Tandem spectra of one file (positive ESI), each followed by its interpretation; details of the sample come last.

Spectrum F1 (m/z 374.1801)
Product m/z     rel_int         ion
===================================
    173.096          26  C12H13O+
    219.101          33
    233.082          25
    233.117          33 C14H17O3+
    247.133          27 C15H19O3+
    251.129          25 C14H19O4+
    261.113          41 C15H17O4+
    265.107          27 C14H17O5+
    275.129          44 C16H19O4+
    279.123          36 C15H19O5+
    293.103          31 C15H17O6+
    293.139          52 C16H21O5+
    303.123          37 C17H19O5+
    307.118          29 C16H19O6+
    311.113          31 C15H19O7+
    321.134          82 C17H21O6+
    339.108          67
    339.145         100 C17H23O7+
Identity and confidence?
Ion C17H28NO8+, likely [M+NH4]+ of C17H24O8; structure open. Retention time: 209 s.

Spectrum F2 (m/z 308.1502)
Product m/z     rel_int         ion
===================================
    167.108           3
    206.081           5 C11H12NO3+
    220.097           5 C12H14NO3+
    232.098           2
    232.133           5
    248.128          21 C14H18NO3+
    258.113           3
    273.112           4
    276.123         100 C15H18NO4+
    290.109           4
    290.144           3
    291.090           2
    291.123           4 C16H19O5+
    308.150          55 C16H22NO5+ (precursor)
Annotation?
Ion formula C16H22NO5+; adduct and structure open. Retention time: 209 s.

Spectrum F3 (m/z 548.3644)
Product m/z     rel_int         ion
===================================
     81.071           8     C6H9+
     87.045          15   C4H7O2+
     89.060         100   C4H9O2+
     99.081          29   C6H11O+
    113.097           2
    131.071           4
    133.086          75  C6H13O3+
    143.107           9  C8H15O2+
    151.097           3
    177.112          17  C8H17O4+
    187.133           4 C10H19O3+
    195.123           4  C8H19O5+
    231.159           4
    239.149           5 C10H23O6+
    283.175           4
    513.328           2
    531.338          22 C24H51O12+
Which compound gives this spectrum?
Ion C24H54NO12+, likely [M+NH4]+ of C24H50O12; structure open. Class: Organooxygen compounds. Retention time: 211 s.

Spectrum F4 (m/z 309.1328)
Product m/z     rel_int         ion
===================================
    147.081          30  C10H11O+
    161.097          40  C11H13O+
    175.075          31 C11H11O2+
    175.112          41  C12H15O+
    189.091          40 C12H13O2+
    203.070          33 C12H11O3+
    203.107          66 C13H15O2+
    217.087          30 C13H13O3+
    217.123          49 C14H17O2+
    231.101          54 C14H15O3+
    245.117          74 C15H17O3+
    249.113          50 C14H17O4+
    263.127          53 C15H19O4+
    273.114          42 C16H17O4+
    291.088          31
    291.125          98 C16H19O5+
    291.160          32
    309.134         100 C16H21O6+ (precursor)
Annotation?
Ion formula C16H21O6+; adduct and structure open. Retention time: 212 s.

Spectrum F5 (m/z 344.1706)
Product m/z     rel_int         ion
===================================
    189.092          20 C12H13O2+
    203.107          32 C13H15O2+
    217.123          19 C14H17O2+
    221.117          24 C13H17O3+
    231.103          23 C14H15O3+
    235.096          19
    245.118          27 C15H17O3+
    249.112          38 C14H17O4+
    263.092          18 C14H15O5+
    263.129          51 C15H19O4+
    281.103          21 C14H17O6+
    281.139          43 C15H21O5+
    291.124          61 C16H19O5+
    295.119          22 C15H19O6+
    309.097          32
    309.134         100 C16H21O6+
    327.108          30
    327.145          43 C16H23O7+
What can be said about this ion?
Ion C16H26NO7+, likely [M+NH4]+ of C16H22O7; structure open. Retention time: 212 s.

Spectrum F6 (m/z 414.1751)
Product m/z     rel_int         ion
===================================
     89.060          41   C4H9O2+
     99.045          34   C5H7O2+
    117.055          73   C5H9O3+
    127.076          48  C7H11O2+
    157.087          34  C8H13O3+
    167.106          57 C10H15O2+
    287.129          38 C17H19O4+
    315.159          34
    319.119          38 C17H19O6+
    333.134          68 C18H21O6+
    333.171          36
    343.156          34
    351.145          44 C18H23O7+
    361.128          60 C19H21O7+
    361.166          58
    379.139         100 C19H23O8+
    379.178          53
    397.148          45
Which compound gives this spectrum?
Ion C19H28NO9+, likely [M+NH4]+ of C19H24O9; structure open. Retention time: 214 s.

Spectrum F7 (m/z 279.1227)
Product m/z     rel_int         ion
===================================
     89.060          34   C4H9O2+
    133.086          49  C6H13O3+
    145.101          20   C11H13+
    159.081          18  C11H11O+
    159.117          22   C12H15+
    173.096          41  C12H13O+
    177.091          21 C11H13O2+
    187.112          38  C13H15O+
    191.071          18 C11H11O3+
    191.107          24 C12H15O2+
    201.091          26 C13H13O2+
    215.107          43 C14H15O2+
    219.101          36 C13H15O3+
    233.117          56 C14H17O3+
    243.101          26 C15H15O3+
    261.079          20
    261.113          54 C15H17O4+
    279.123         100 C15H19O5+ (precursor)
Identity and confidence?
Ion formula C15H19O5+; adduct and structure open. Retention time: 215 s.

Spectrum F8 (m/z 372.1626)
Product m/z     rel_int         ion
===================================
    189.091          23 C12H13O2+
    217.087          23
    231.102          30 C14H15O3+
    245.118          24 C15H17O3+
    249.112          33 C14H17O4+
    263.128          25 C15H19O4+
    273.115          28 C16H17O4+
    277.109          33 C15H17O5+
    291.124          64 C16H19O5+
    291.160          30
    295.119          23 C15H19O6+
    301.145          25
    309.135          55 C16H21O6+
    319.119          57 C17H19O6+
    319.156          53
    337.129         100 C17H21O7+
    337.166          49
    355.140          46 C17H23O8+
What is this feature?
Ion C17H26NO8+, likely [M+NH4]+ of C17H22O8; structure open. Retention time: 215 s.

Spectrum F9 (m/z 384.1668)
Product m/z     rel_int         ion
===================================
    117.055          34   C5H9O3+
    243.102          20 C15H15O3+
    257.119          23 C16H17O3+
    271.097          25 C16H15O4+
    275.128          21 C16H19O4+
    285.113          24 C17H17O4+
    285.149          25
    289.108          27 C16H17O5+
    303.123          43 C17H19O5+
    303.159          30
    313.144          30
    321.134          44 C17H21O6+
    331.118          48 C18H19O6+
    331.155          44
    349.129         100 C18H21O7+
    349.166          55
    367.139          60 C18H23O8+
    367.177          24
Identity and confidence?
Ion C18H26NO8+, likely [M+NH4]+ of C18H22O8; structure open. Retention time: 216 s.

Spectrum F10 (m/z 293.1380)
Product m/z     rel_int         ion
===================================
     99.045          46   C5H7O2+
    131.086          28   C10H11+
    145.101          31   C11H13+
    159.081          29  C11H11O+
    159.117          28   C12H15+
    173.096          52  C12H13O+
    187.112          43  C13H15O+
    191.107          29 C12H15O2+
    215.107          35 C14H15O2+
    229.123          39 C15H17O2+
    229.159          31
    233.080          27
    233.116          33
    247.096          33 C14H15O4+
    247.133          41 C15H19O3+
    275.092          37
    275.129          53 C16H19O4+
    293.138         100 C16H21O5+ (precursor)
Annotation?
Ion formula C16H21O5+; adduct and structure open. Retention time: 216 s.

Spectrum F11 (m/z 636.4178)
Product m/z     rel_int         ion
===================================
     81.071          10     C6H9+
     87.045          17   C4H7O2+
     89.060         100   C4H9O2+
     99.081          21   C6H11O+
    113.096           4
    131.071           5  C6H11O3+
    133.086          80  C6H13O3+
    143.107          13  C8H15O2+
    151.097           3
    175.097           2
    177.112          15  C8H17O4+
    187.133           8 C10H19O3+
    195.123           4
    221.139           2
    231.159           6 C12H23O4+
    239.149           4
    283.175           2
    619.390           8 C28H59O14+
What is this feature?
Ion C28H62NO14+, likely [M+NH4]+ of C28H58O14; structure open. Retention time: 217 s.

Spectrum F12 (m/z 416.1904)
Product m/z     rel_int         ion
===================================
     87.045          40   C4H7O2+
     89.060          73   C4H9O2+
    121.087          11  C5H13O3+
    131.071          20  C6H11O3+
    133.086         100  C6H13O3+
    207.123          19  C9H19O5+
    239.149          14 C10H23O6+
    251.149          17 C11H23O6+
    261.112          10
    317.139          12 C18H21O5+
    321.134          13 C17H21O6+
    335.149          15 C18H23O6+
    349.129          12 C18H21O7+
    353.157          11
    363.144          26 C19H23O7+
    363.182          11
    381.108          14
    381.157          22 C19H25O8+
What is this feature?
Ion C19H30NO9+, likely [M+NH4]+ of C19H26O9; structure open. Retention time: 220 s.

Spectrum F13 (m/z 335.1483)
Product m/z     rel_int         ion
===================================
    173.096          17
    187.112          19  C13H15O+
    211.112          19  C15H15O+
    215.107          24 C14H15O2+
    229.086          19 C14H13O3+
    229.122          36 C15H17O2+
    243.102          21 C15H15O3+
    243.138          25 C16H19O2+
    247.134          17 C15H19O3+
    257.118          23 C16H17O3+
    271.134          40 C17H19O3+
    275.128          28 C16H19O4+
    289.144          37 C17H21O4+
    299.129          27 C18H19O4+
    317.103          25
    317.139          54 C18H21O5+
    317.175          19
    335.149         100 C18H23O6+ (precursor)
Best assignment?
Ion formula C18H23O6+; adduct and structure open. Retention time: 222 s.

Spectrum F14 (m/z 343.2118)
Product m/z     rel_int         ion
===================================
    107.086          60    C8H11+
    139.076          69  C8H11O2+
    149.096          67  C10H13O+
    159.117          54   C12H15+
    179.107          98 C11H15O2+
    192.175          63
    195.138          55 C12H19O2+
    203.143          47
    205.123          88
    217.159          80  C15H21O+
    221.154         100 C14H21O2+
    233.117          53
    245.154          64 C16H21O2+
    251.128          83
    261.185          47 C17H25O2+
    263.164          54 C16H23O3+
    289.180          64 C18H25O3+
    307.191          49 C18H27O4+
What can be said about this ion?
Ion C18H31O6+, likely [M+H]+ of C18H30O6; structure open. Retention time: 223 s.

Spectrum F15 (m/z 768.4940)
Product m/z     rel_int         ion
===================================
     81.071           8     C6H9+
     83.086           4
     87.045          24   C4H7O2+
     89.060         100   C4H9O2+
     99.045           9   C5H7O2+
     99.081          15   C6H11O+
    113.097           4
    131.071           5  C6H11O3+
    133.086          76  C6H13O3+
    135.122           3
    143.107           7  C8H15O2+
    175.098           4  C8H15O4+
    177.112          17  C8H17O4+
    187.133           4
    341.207           3
    527.752           3
Which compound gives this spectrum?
Ion C34H74NO17+, likely [M+NH4]+ of C34H70O17; structure open. Class: Organooxygen compounds. Retention time: 224 s.
Chance of each structure for C34H70O17 [M+NH4]+: CCC(CO)(COCCOCCOCCOCCOCCOCCOCCO)COCCOCCOCCOCCOCCOCCOCCO (in silico), p=7%; CCC(COCCOCCOCCOCCO)(COCCOCCOCCOCCOCCO)COCCOCCOCCOCCOCCO (in silico), p=4%; something else, p=89%

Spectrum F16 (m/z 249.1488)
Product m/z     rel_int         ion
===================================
    119.086          29    C9H11+
    133.101          23   C10H13+
    135.081          21   C9H11O+
    145.101          28   C11H13+
    147.080          22  C10H11O+
    149.096          18  C10H13O+
    157.101          24   C12H13+
    161.096          35  C11H13O+
    175.075          21 C11H11O2+
    175.112          25  C12H15O+
    185.133          25   C14H17+
    189.091          35 C12H13O2+
    189.128          25  C13H17O+
    203.107          27 C13H15O2+
    203.143         100  C14H19O+
    231.102          29
    231.138          72 C15H19O2+
    249.149          81 C15H21O3+ (precursor)
Annotation?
Ion formula C15H21O3+; adduct and structure open. Class: Prenol lipids. Retention time: 227 s.

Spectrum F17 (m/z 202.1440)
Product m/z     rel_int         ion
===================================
     79.055           9     C6H7+
     81.071           4
     83.086          12    C6H11+
     93.071           5     C7H9+
     97.102          40    C7H13+
    107.086          36    C8H11+
    109.102           3
    124.112          12   C8H14N+
    125.096          52   C8H13O+
    135.081          27   C9H11O+
    142.123          15  C8H16NO+
    152.080           3
    152.107          14  C9H14NO+
    153.091          22  C9H13O2+
    157.123           3
    167.107           3
    170.118         100 C9H16NO2+
    171.102           3
Which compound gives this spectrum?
Ion C10H20NO3+, likely [M+H]+ of C10H19NO3; structure open. Class: Fatty Acyls. Retention time: 228 s.
Chance of each structure for C10H19NO3 [M+H]+: methyl 9-amino-9-oxononanoate, COC(=O)CCCCCCCC(N)=O, p=42%; 10-amino-10-oxodecanoic acid, NC(=O)CCCCCCCCC(=O)O, p=3%; 8-amino-3,6-dimethyl-8-oxooctanoic acid, CC(CCC(C)CC(=O)O)CC(N)=O, p=3%; something else, p=52%

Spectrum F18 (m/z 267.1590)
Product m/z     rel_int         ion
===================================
    107.086          12    C8H11+
    113.060          12   C6H9O2+
    119.086          15    C9H11+
    121.102          68    C9H13+
    133.101          13   C10H13+
    145.101          11   C11H13+
    149.096          23  C10H13O+
    161.096          20  C11H13O+
    165.091          14 C10H13O2+
    175.112          10  C12H15O+
    175.148          15   C13H19+
    203.143         100  C14H19O+
    221.118          14 C13H17O3+
    221.154          34 C14H21O2+
    231.138          54 C15H19O2+
    249.113          11
    249.149          46 C15H21O3+
    267.160          16 C15H23O4+ (precursor)
What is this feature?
Ion formula C15H23O4+; adduct and structure open. Class: Prenol lipids. Retention time: 228 s.

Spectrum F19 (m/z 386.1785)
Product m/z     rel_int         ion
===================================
    231.102          34
    245.117          42 C15H17O3+
    249.112          26 C14H17O4+
    263.129          28 C15H19O4+
    273.114          31 C16H17O4+
    291.124          52 C16H19O5+
    305.140          59 C17H21O5+
    305.176          30
    309.134          31 C16H21O6+
    315.160          28
    319.119          37 C17H19O6+
    323.150          57 C17H23O6+
    333.135          48 C18H21O6+
    333.172          57
    337.130          38 C17H21O7+
    351.145         100 C18H23O7+
    351.182          37
    369.156          48 C18H25O8+
Identity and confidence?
Ion C18H28NO8+, likely [M+NH4]+ of C18H24O8; structure open. Retention time: 231 s.

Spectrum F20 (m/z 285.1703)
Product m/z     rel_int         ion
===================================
     93.071          46     C7H9+
     95.086          22    C7H11+
    119.086          30    C9H11+
    121.102          32    C9H13+
    139.076          76  C8H11O2+
    163.112          22  C11H15O+
    165.091          89 C10H13O2+
    175.148          35   C13H19+
    181.123         100 C11H17O2+
    183.102          35 C10H15O3+
    195.138          44 C12H19O2+
    203.143          77  C14H19O+
    211.097          66 C11H15O4+
    221.154          88 C14H21O2+
    227.128          21 C12H19O4+
    231.138          48 C15H19O2+
    249.149          64 C15H21O3+
    267.160          35 C15H23O4+
Annotation?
Ion C15H25O5+, likely [M+H]+ of C15H24O5; structure open. Retention time: 231 s.

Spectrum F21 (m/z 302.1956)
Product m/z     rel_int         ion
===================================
     81.071           7     C6H9+
     93.070           5     C7H9+
     95.086           5    C7H11+
    107.086           8    C8H11+
    119.086           5    C9H11+
    139.076          10  C8H11O2+
    165.091          24 C10H13O2+
    175.148          20   C13H19+
    193.086           5
    195.138           8 C12H19O2+
    203.143          47  C14H19O+
    211.097          13
    221.154          70 C14H21O2+
    231.138          20 C15H19O2+
    241.143           7 C13H21O4+
    249.149          59 C15H21O3+
    267.159         100 C15H23O4+
    285.170           8 C15H25O5+
What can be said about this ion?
Ion C15H28NO5+, likely [M+NH4]+ of C15H24O5; structure open. Retention time: 231 s.

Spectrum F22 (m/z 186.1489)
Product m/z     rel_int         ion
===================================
     79.055           5     C6H7+
     81.071           8     C6H9+
     86.061           3
     91.055          28     C7H7+
     93.071          25     C7H9+
     95.050           5
     95.086          83    C7H11+
    100.076           6
    109.065           4
    109.102          79    C8H13+
    112.076           3
    112.113           7   C7H14N+
    119.086          52    C9H11+
    134.097          17
    136.112          10   C9H14N+
    137.096          97   C9H13O+
    154.123          34  C9H16NO+
    186.149         100 C10H20NO2+ (precursor)
Which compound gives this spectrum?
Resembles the [M+H]+ spectrum of gabapentin (NCC1(CC(=O)O)CCCCC1, m/z 172.1332); the precursor differs by +CH2. Ion C10H20NO2+, neutral C10H19NO2. The formula is firmer than the structure. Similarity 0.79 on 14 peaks. Retention time: 231 s.

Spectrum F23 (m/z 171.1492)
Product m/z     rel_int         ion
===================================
     83.086          14    C6H11+
     88.953           3
     89.072          82  C3H9N2O+
     93.070           3     C7H9+
     95.086           3
    100.113          17   C6H14N+
    107.086           4    C8H11+
    109.102           7    C8H13+
    111.045           4
    111.081           4   C7H11O+
    125.096           3   C8H13O+
    135.117           2
    137.096           3
    143.086           2
    153.091           3
    154.123          31  C9H16NO+
    156.094           2
    171.149         100 C9H19N2O+ (precursor)
What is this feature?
Ion C9H19N2O+, likely [M+H]+ of C9H18N2O; structure open. Retention time: 232 s.
Chance of each structure for C9H18N2O [M+H]+: 2-amino-N-cyclohexylpropanamide, CC(N)C(=O)NC1CCCCC1, p=9%; 3-amino-N-cyclohexylpropanamide, NCCC(=O)NC1CCCCC1, p=5%; 3-(cyclohexylamino)propanamide, NC(=O)CCNC1CCCCC1, p=4%; something else, p=82%

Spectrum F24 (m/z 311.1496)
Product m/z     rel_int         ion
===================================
    135.081          51   C9H11O+
    137.060          43   C8H9O2+
    167.070          42  C9H11O3+
    177.091          54 C11H13O2+
    187.112          78  C13H15O+
    189.128          49  C13H17O+
    191.107          44 C12H15O2+
    205.086          48 C12H13O3+
    205.122          66 C13H17O2+
    215.107          63 C14H15O2+
    229.123          45 C15H17O2+
    233.081          44 C13H13O4+
    233.117         100 C14H17O3+
    247.133          84 C15H19O3+
    265.143          47 C15H21O4+
    275.128          49 C16H19O4+
    293.139          81 C16H21O5+
    311.149          52 C16H23O6+ (precursor)
Best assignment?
Ion C16H23O6+, likely [M+H]+ of C16H22O6; structure open. Retention time: 233 s.

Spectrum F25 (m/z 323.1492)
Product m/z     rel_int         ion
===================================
    135.081          33   C9H11O+
    157.101          34   C12H13+
    189.091          40 C12H13O2+
    189.128          41  C13H17O+
    199.112          45  C14H15O+
    203.107          44 C13H15O2+
    217.123          61 C14H17O2+
    231.102          41 C14H15O3+
    231.137          49
    235.132          41
    245.117          54 C15H17O3+
    259.133          47 C16H19O3+
    263.128          42 C15H19O4+
    277.144          56 C16H21O4+
    287.128          43 C17H19O4+
    305.139          92 C17H21O5+
    305.177          39
    323.149         100 C17H23O6+ (precursor)
Best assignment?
Ion formula C17H23O6+; adduct and structure open. Retention time: 233 s.

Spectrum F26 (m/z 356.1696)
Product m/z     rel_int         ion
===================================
    215.107          32 C14H15O2+
    233.118          31 C14H17O3+
    247.097          22 C14H15O4+
    247.134          26 C15H19O3+
    257.118          26 C16H17O3+
    257.153          24
    261.113          43 C15H17O4+
    275.128          41 C16H19O4+
    275.165          33
    279.124          39 C15H19O5+
    289.108          25 C16H17O5+
    293.139          48 C16H21O5+
    303.123          43 C17H19O5+
    303.160          46
    307.118          31 C16H19O6+
    321.134         100 C17H21O6+
    321.171          65
    339.144          71 C17H23O7+
What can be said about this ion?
Ion C17H26NO7+, likely [M+NH4]+ of C17H22O7; structure open. Retention time: 236 s.

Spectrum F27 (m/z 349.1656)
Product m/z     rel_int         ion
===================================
    123.081          23   C8H11O+
    135.081          24   C9H11O+
    173.096          25  C12H13O+
    215.107          25 C14H15O2+
    239.144          24  C17H19O+
    243.102          27 C15H15O3+
    243.137          29
    257.154          25 C17H21O2+
    271.133          33 C17H19O3+
    285.113          24 C17H17O4+
    285.149          45 C18H21O3+
    289.145          23 C17H21O4+
    303.160          44 C18H23O4+
    313.144          31 C19H21O4+
    331.118          25
    331.155          75 C19H23O5+
    331.192          26
    349.165         100 C19H25O6+ (precursor)
Which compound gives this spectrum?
Ion formula C19H25O6+; adduct and structure open. Retention time: 236 s.

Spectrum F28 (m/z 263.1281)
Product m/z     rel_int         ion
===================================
    145.101          21   C11H13+
    157.101          21   C12H13+
    161.096          24  C11H13O+
    171.117          24   C13H15+
    175.076          21 C11H11O2+
    175.112          33  C12H15O+
    189.091          28 C12H13O2+
    189.128          22  C13H17O+
    199.112          30  C14H15O+
    203.070          28 C12H11O3+
    203.107          49 C13H15O2+
    217.087          35 C13H13O3+
    217.123          75 C14H17O2+
    227.106          20 C15H15O2+
    245.081          33
    245.118          56 C15H17O3+
    245.153          20
    263.128         100 C15H19O4+ (precursor)
Annotation?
Ion formula C15H19O4+; adduct and structure open. Retention time: 236 s.

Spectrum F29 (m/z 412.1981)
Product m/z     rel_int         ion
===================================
    229.122          27 C15H17O2+
    243.103          25
    257.117          25
    271.133          30 C17H19O3+
    299.128          26 C18H19O4+
    313.144          44 C19H21O4+
    313.181          29
    317.138          37 C18H21O5+
    331.154          53 C19H23O5+
    331.191          48
    345.134          25 C19H21O6+
    349.166          48 C19H25O6+
    359.149          49 C20H23O6+
    359.187          39
    377.160         100 C20H25O7+
    377.198          55
    395.171          48 C20H27O8+
    412.196          25 C20H30NO8+ (precursor)
Identity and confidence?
Ion C20H30NO8+, likely [M+NH4]+ of C20H26O8; structure open. Retention time: 239 s.

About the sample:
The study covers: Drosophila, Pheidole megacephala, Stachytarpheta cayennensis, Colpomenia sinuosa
Instrument: Q Exactive
Preparation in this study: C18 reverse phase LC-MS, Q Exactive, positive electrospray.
Run details: latitude and longitude as deposited: 21.59 N, 157.96 W; method: C18 reverse phase, positive mode, Q Exactive; material: seawater dissolved organic matter; extract: methanol (100%)
Study: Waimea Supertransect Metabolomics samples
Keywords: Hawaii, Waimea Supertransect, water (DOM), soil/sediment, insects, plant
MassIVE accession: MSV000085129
